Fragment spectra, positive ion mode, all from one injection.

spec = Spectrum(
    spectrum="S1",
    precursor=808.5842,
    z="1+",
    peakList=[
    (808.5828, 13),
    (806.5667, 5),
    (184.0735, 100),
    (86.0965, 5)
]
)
C46H83NO8P+; most likely C46H82NO8P as [M+H]+. No structure assigned. Likely class: Glycerophospholipids. Estimated probability 0.93. Elutes at 17.0 min.
Peaks: 808.5828 C46H83NO8P+ (precursor); 184.0735 C5H15NO4P+; 86.0965 C5H12N+

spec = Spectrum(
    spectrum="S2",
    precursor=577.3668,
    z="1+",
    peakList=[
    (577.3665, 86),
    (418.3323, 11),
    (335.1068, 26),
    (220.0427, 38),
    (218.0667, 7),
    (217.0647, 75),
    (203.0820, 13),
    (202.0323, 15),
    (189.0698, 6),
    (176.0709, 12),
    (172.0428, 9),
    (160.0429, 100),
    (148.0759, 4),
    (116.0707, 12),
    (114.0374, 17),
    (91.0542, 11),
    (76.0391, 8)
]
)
C32H53N2O5S+; most likely C32H52N2O5S as [M+H]+. No structure assigned. Estimated probability 0.93. Elutes at 17.3 min.
Peaks: 577.3665 C32H53N2O5S+ (precursor); 418.3323 C26H44NO3+; 335.1068 C16H19N2O4S+; 220.0427 C11H10NO2S+; 203.0820 C11H11N2O2+; 202.0323 C11H8NOS+; 176.0709 C10H10NO2+; 172.0428 C7H10NO2S+; 116.0707 C5H10NO2+; 114.0374 C5H8NS+; 91.0542 C7H7+; 76.0391 C2H6NO2+
Candidates for C32H52N2O5S [M+H]+, with the chance of each: 0.22 CCCCCCCCCCCCCCCCOC(=O)C(NC(=O)Cc1ccccc1)C1NC(C(=O)O)C(C)(C)S1 (in silico); 0.78 not listed

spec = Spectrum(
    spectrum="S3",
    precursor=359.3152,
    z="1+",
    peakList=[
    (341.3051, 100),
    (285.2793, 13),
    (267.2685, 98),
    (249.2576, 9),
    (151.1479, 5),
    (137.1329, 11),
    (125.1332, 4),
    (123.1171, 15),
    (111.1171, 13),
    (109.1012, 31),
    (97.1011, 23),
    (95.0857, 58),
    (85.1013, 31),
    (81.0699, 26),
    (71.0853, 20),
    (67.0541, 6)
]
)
[M+H]+ of C21H42O4. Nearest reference: MG 18:0; the fit is partial. The spectrum gives chain length, not branching or attachment site. Class: monoacylglycerol. Elutes at 16.3 min.
Peaks: 341.3051 C21H41O3+ (loss of H2O); 285.2793 C18H37O2+ (loss of C3H6O2); 267.2685 C18H35O+ (loss of C3H8O3); 249.2576 C18H33+; 151.1479 C11H19+; 137.1329 C10H17+; 125.1332 C9H17+; 123.1171 C9H15+; 111.1171 C8H15+; 109.1012 C8H13+; 97.1011 C7H13+; 95.0857 C7H11+; 85.1013 C6H13+; 81.0699 C6H9+; 71.0853 C5H11+; 67.0541 C5H7+

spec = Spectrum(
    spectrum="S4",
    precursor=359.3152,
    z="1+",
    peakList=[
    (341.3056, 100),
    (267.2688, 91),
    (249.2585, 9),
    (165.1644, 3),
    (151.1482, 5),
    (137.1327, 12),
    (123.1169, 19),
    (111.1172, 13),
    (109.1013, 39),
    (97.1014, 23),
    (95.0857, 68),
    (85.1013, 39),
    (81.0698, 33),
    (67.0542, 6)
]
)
Tentative: MG 18:0 (C21H42O4, [M+H]+). Class: monoacylglycerol. Elutes at 16.2 min.
Peaks: 341.3056 C21H41O3+ (loss of H2O); 267.2688 C18H35O+ (loss of C3H8O3); 249.2585 C18H33+; 165.1644 C12H21+; 151.1482 C11H19+; 137.1327 C10H17+; 123.1169 C9H15+; 111.1172 C8H15+; 109.1013 C8H13+; 97.1014 C7H13+; 95.0857 C7H11+; 85.1013 C6H13+; 81.0698 C6H9+; 67.0542 C5H7+

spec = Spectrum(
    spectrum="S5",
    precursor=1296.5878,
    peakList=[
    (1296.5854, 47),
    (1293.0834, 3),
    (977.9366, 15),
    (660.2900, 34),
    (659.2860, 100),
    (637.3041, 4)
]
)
Not annotated. Elutes at 15.7 min.

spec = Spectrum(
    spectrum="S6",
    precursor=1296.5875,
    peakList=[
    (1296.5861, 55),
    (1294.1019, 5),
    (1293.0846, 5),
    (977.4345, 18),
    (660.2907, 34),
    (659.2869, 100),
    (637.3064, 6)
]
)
Unknown. Elutes at 15.7 min.

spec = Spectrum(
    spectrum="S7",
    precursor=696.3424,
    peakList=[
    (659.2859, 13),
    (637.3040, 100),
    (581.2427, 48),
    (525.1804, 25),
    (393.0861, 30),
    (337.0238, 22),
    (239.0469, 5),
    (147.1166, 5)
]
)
No annotation. Elutes at 15.7 min.

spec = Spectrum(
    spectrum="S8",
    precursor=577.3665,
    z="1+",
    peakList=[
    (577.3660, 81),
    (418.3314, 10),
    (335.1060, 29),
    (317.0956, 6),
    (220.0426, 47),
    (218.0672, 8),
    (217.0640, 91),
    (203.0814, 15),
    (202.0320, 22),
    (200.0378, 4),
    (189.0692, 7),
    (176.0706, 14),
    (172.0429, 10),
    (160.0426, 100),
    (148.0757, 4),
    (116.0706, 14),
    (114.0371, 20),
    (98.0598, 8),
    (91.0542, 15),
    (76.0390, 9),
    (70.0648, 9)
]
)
C32H53N2O5S+; most likely C32H52N2O5S as [M+H]+. No structure assigned. Estimated probability 0.93. Elutes at 17.3 min.
Peaks: 577.3660 C32H53N2O5S+ (precursor); 418.3314 C26H44NO3+; 335.1060 C16H19N2O4S+; 220.0426 C11H10NO2S+; 203.0814 C11H11N2O2+; 202.0320 C11H8NOS+; 200.0378 C8H10NO3S+; 176.0706 C10H10NO2+; 172.0429 C7H10NO2S+; 116.0706 C5H10NO2+; 114.0371 C5H8NS+; 98.0598 C5H8NO+; 91.0542 C7H7+; 76.0390 C2H6NO2+; 70.0648 C4H8N+
Candidates for C32H52N2O5S [M+H]+, with the chance of each: 0.22 CCCCCCCCCCCCCCCCOC(=O)C(NC(=O)Cc1ccccc1)C1NC(C(=O)O)C(C)(C)S1 (in silico); 0.78 not listed

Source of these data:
Organism: Mus musculus
Mass spectrometer: impact II
Preparation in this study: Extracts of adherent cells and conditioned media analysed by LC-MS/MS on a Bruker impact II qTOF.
Treatment: unexposed control
Material: conditioned medium
Strain: LA-4
Time: 24 h post exposure
Dataset: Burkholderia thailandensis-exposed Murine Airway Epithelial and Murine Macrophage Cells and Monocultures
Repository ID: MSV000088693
